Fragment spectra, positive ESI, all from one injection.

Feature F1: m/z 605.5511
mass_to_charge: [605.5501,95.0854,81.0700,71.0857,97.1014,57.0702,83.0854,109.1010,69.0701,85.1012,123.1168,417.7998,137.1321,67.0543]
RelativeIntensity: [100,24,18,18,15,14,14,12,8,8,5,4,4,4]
ann: ["C39H73O4+ (precursor)","C7H11+","C6H9+","C5H11+","C7H13+","C4H9+","C6H11+","C8H13+","C5H9+","C6H13+","C9H15+",null,"C10H17+","C5H7+"]
Call: The ion is C39H73O4+.

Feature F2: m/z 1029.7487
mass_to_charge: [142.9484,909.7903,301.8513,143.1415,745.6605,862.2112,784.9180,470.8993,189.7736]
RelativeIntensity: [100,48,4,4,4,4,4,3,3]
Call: Not annotated.

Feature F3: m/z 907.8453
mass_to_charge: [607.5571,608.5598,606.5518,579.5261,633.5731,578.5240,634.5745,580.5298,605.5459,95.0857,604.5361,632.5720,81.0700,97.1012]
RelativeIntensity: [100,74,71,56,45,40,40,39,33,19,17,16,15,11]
ann: [null,"C38H74NO4+",null,null,null,null,"C40H76NO4+","C36H70NO4+","C34H73N2O6+","C7H11+",null,null,"C6H9+","C7H13+"]
Call: The ion is C56H111N2O6+. Another ion of the same compound would help confirm this.

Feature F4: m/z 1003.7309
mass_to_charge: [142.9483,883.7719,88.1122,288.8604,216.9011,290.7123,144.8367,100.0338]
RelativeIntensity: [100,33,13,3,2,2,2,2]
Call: Unknown.

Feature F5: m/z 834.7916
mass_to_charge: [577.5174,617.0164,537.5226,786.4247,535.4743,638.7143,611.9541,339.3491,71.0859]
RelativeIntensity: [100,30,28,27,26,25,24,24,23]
ann: ["C37H69O4+",null,"C35H69O3+",null,"C34H63O4+",null,null,null,"C5H11+"]
Call: The ion is C53H104NO5+.

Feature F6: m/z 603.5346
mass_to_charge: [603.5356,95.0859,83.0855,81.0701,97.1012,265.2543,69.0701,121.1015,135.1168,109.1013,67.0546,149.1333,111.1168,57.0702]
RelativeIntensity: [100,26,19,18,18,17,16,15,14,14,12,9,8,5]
ann: ["C39H71O4+ (precursor)","C7H11+","C6H11+","C6H9+","C7H13+",null,"C5H9+","C9H13+","C10H15+","C8H13+","C5H7+","C11H17+","C8H15+","C4H9+"]
Call: The ion is C39H71O4+.

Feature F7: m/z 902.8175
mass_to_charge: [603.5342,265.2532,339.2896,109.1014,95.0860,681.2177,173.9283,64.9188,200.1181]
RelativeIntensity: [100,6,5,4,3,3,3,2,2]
ann: ["C39H71O4+","C18H33O+","C21H39O3+",null,null,null,null,null,null]
Call: triacylglycerol; TG 54:3; C57H104O6; [M+NH4]+. Sum composition; the individual chains are not resolved.

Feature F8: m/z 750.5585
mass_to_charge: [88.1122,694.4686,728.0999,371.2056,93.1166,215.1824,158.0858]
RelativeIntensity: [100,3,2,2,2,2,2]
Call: Not annotated.

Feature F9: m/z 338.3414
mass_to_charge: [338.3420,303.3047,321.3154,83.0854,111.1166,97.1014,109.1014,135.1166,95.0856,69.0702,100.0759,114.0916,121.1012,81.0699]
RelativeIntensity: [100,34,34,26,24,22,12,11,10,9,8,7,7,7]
ann: ["C22H44NO+ (precursor)","C22H39+ (H2O + NH3 lost)","C22H41O+ (NH3 lost)","C6H11+","C8H15+","C7H13+","C8H13+","C10H15+","C7H11+","C5H9+","C5H10NO+","C6H12NO+","C9H13+","C6H9+"]
Call: Lipid FA 22:1 amide (C22H43NO, [M+H]+); chains and positions are not fixed.

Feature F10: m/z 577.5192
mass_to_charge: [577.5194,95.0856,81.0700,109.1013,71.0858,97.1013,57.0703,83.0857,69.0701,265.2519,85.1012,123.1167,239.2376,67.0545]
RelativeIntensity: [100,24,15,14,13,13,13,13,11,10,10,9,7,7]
ann: ["C37H69O4+ (precursor)","C7H11+","C6H9+","C8H13+","C5H11+","C7H13+","C4H9+","C6H11+","C5H9+","C18H33O+","C6H13+","C9H15+","C16H31O+","C5H7+"]
Call: The ion is C37H69O4+. Likely class: Glycerolipids.

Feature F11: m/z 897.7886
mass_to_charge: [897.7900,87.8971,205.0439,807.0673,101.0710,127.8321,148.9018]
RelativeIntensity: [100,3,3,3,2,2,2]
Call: Not annotated.

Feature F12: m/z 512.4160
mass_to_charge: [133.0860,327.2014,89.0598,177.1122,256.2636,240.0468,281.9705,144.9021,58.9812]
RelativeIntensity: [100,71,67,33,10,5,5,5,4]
ann: ["C6H13O3+","C14H31O8+ (C12H27N lost)","C4H9O2+","C8H17O4+","C16H34NO+",null,null,null,null]
Call: C26H58NO8+; most likely C26H54O8 as [M+NH4]+. No structure assigned.
Chance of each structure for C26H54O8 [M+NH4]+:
Dodecylheptaglycol, CCCCCCCCCCCCOCCOCCOCCOCCOCCOCCOCCO (0.30)
CCCCCCCCCCC(C)OCCOCCOCCOCCOCCOCCOCCO (in silico) (0.05)
something else (0.65)

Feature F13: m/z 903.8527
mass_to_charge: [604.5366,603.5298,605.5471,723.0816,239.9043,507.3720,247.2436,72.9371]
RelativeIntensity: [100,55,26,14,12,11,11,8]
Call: No annotation.

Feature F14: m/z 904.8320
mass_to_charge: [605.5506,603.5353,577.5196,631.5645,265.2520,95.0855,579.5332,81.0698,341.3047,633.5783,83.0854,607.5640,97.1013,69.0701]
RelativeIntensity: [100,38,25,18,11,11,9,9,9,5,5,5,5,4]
ann: ["C39H73O4+","C39H71O4+","C37H69O4+","C41H75O4+","C18H33O+","C7H11+","C37H71O4+","C6H9+","C21H41O3+",null,"C6H11+","C39H75O4+","C7H13+",null]
Call: triacylglycerol; TG 54:2; C57H106O6; [M+NH4]+.

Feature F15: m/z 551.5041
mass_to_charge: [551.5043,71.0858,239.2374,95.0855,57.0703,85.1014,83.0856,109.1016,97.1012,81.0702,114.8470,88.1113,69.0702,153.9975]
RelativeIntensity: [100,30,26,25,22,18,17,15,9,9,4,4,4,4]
ann: ["C35H67O4+ (precursor)","C5H11+","C16H31O+","C7H11+","C4H9+","C6H13+","C6H11+","C8H13+","C7H13+","C6H9+",null,null,"C5H9+",null]
Call: The ion is C35H67O4+.

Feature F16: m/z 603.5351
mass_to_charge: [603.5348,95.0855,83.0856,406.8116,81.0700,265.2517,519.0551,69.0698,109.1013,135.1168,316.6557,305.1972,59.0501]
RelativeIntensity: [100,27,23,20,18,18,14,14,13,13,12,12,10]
ann: ["C39H71O4+ (precursor)","C7H11+","C6H11+",null,"C6H9+","C18H33O+",null,"C5H9+","C8H13+","C10H15+",null,null,"C3H7O+"]
Call: Tentative composition C39H71O4+.

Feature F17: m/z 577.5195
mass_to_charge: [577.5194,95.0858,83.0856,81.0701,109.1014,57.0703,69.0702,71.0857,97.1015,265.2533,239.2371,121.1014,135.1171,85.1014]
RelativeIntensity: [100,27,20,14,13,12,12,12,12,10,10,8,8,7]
ann: ["C37H69O4+ (precursor)","C7H11+","C6H11+","C6H9+","C8H13+","C4H9+","C5H9+","C5H11+","C7H13+","C18H33O+","C16H31O+","C9H13+","C10H15+","C6H13+"]
Call: The ion is C37H69O4+. Possibly an in-source product of F14.

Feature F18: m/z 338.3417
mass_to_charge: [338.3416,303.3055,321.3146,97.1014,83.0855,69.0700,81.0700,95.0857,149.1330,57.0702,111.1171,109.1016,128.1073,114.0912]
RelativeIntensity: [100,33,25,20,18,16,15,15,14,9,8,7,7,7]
ann: ["C22H44NO+ (precursor)","C22H39+ (H2O + NH3 lost)","C22H41O+ (NH3 lost)","C7H13+","C6H11+","C5H9+","C6H9+","C7H11+","C11H17+ (C11H27NO lost)","C4H9+","C8H15+","C8H13+","C7H14NO+","C6H12NO+"]
Call: C22H44NO+; most likely C22H43NO as [M+H]+. No structure assigned.

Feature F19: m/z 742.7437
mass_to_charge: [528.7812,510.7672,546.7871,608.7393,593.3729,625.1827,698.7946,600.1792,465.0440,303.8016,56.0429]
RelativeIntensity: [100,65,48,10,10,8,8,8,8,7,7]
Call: Unknown.

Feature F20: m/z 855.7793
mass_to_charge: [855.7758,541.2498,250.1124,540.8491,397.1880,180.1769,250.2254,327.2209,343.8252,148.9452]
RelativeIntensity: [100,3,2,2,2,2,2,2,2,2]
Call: Not annotated.

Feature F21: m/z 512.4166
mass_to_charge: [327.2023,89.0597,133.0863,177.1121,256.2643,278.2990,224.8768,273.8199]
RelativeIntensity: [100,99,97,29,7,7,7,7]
ann: ["C14H31O8+ (C12H27N lost)","C4H9O2+","C6H13O3+","C8H17O4+","C16H34NO+",null,null,null]
Call: C26H58NO8+; most likely C26H54O8 as [M+NH4]+. No structure assigned.
Chance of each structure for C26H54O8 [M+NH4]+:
Dodecylheptaglycol, CCCCCCCCCCCCOCCOCCOCCOCCOCCOCCOCCO (0.30)
CCCCCCCCCCC(C)OCCOCCOCCOCCOCCOCCOCCO (in silico) (0.05)
something else (0.65)

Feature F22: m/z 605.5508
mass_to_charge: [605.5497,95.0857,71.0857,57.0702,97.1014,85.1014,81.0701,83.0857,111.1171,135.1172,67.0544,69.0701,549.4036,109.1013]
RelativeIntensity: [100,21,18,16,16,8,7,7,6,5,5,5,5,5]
ann: ["C39H73O4+ (precursor)","C7H11+","C5H11+","C4H9+","C7H13+","C6H13+","C6H9+","C6H11+","C8H15+","C10H15+","C5H7+","C5H9+",null,"C8H13+"]
Call: The ion is C39H73O4+.

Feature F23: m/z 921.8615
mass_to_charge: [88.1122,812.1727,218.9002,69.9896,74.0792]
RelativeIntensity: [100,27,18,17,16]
ann: ["C5H14N+",null,null,null,null]
Call: The ion is C57H113N2O6+. Another ion of the same compound would help confirm this.

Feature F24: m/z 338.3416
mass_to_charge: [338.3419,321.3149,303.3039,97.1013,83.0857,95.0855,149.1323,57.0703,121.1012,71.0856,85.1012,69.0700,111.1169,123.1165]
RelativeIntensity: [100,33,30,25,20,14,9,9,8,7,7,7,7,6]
ann: ["C22H44NO+ (precursor)","C22H41O+ (NH3 lost)","C22H39+ (H2O + NH3 lost)","C7H13+","C6H11+","C7H11+","C11H17+ (C11H27NO lost)","C4H9+","C9H13+","C5H11+","C6H13+","C5H9+","C8H15+","C9H15+"]
Call: C22H44NO+; most likely C22H43NO as [M+H]+. No structure assigned.

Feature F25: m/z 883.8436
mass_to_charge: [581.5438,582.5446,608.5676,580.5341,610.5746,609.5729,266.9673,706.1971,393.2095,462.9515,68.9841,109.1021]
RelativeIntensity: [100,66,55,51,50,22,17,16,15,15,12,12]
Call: Unknown.

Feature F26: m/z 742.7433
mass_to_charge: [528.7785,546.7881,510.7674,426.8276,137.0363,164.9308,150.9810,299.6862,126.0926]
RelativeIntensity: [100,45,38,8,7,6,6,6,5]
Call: Unknown.

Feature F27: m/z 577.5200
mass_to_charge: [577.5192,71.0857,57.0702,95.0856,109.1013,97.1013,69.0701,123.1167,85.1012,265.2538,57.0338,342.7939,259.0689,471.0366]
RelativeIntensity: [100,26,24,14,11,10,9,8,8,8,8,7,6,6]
ann: ["C37H69O4+ (precursor)","C5H11+","C4H9+","C7H11+","C8H13+","C7H13+","C5H9+","C9H15+","C6H13+","C18H33O+","C3H5O+",null,null,null]
Call: The ion is C37H69O4+. Likely class: Glycerolipids.

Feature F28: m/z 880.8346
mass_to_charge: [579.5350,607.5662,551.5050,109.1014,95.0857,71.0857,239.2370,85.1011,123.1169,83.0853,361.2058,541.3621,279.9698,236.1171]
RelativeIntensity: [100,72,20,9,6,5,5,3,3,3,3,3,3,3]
ann: ["C37H71O4+","C39H75O4+","C35H67O4+","C8H13+","C7H11+","C5H11+","C16H31O+",null,null,null,null,null,null,null]
Call: triacylglycerol; TG 52:0; C55H106O6; [M+NH4]+.

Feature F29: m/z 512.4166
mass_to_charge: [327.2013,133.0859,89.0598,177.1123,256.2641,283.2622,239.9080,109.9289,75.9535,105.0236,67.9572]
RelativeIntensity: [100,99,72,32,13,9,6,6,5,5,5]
ann: ["C14H31O8+ (C12H27N lost)","C6H13O3+","C4H9O2+","C8H17O4+","C16H34NO+",null,null,null,null,null,null]
Call: C26H58NO8+; most likely C26H54O8 as [M+NH4]+. No structure assigned. Likely class: Organooxygen compounds.
Chance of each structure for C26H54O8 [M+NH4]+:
Dodecylheptaglycol, CCCCCCCCCCCCOCCOCCOCCOCCOCCOCCOCCO (0.30)
CCCCCCCCCCC(C)OCCOCCOCCOCCOCCOCCOCCO (in silico) (0.05)
something else (0.65)

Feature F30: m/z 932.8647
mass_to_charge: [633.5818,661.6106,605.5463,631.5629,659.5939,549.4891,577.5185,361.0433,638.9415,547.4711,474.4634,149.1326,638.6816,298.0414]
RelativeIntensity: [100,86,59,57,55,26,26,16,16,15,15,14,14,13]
ann: ["C41H77O4+","C43H81O4+",null,null,null,"C35H65O4+","C37H69O4+",null,null,"C35H63O4+",null,"C11H17+","C42H88NO2+",null]
Call: Lipid: TG 56:2 (C59H110O6, [M+NH4]+).

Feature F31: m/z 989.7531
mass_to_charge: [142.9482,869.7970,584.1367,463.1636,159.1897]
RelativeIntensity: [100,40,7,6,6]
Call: Unknown.

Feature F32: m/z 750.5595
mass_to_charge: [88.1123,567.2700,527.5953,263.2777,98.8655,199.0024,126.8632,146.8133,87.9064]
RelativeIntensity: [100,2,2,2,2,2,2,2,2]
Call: Not annotated.

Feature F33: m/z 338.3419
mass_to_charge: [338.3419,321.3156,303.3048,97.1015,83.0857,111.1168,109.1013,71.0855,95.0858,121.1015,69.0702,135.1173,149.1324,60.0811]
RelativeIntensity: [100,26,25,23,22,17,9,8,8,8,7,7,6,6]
ann: ["C22H44NO+ (precursor)","C22H41O+ (NH3 lost)","C22H39+ (H2O + NH3 lost)","C7H13+","C6H11+","C8H15+","C8H13+","C5H11+","C7H11+","C9H13+","C5H9+","C10H15+","C11H17+ (C11H27NO lost)","C3H10N+"]
Call: Lipid FA 22:1 amide (C22H43NO, [M+H]+); chains and positions are not fixed.

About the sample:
Source: Homo sapiens
Mass spectrometer: Thermo Q Exactive Orbitrap
Run details: extract: butanol-methanol 1:1; material: prostate cancer cells; genotype: wild type control; strain: 22Rv1; condition: 22rv1_CTL; chromatography: Reversed phase; Acquity CSH C18 (100 x 2.1mm, 1.7um)
Data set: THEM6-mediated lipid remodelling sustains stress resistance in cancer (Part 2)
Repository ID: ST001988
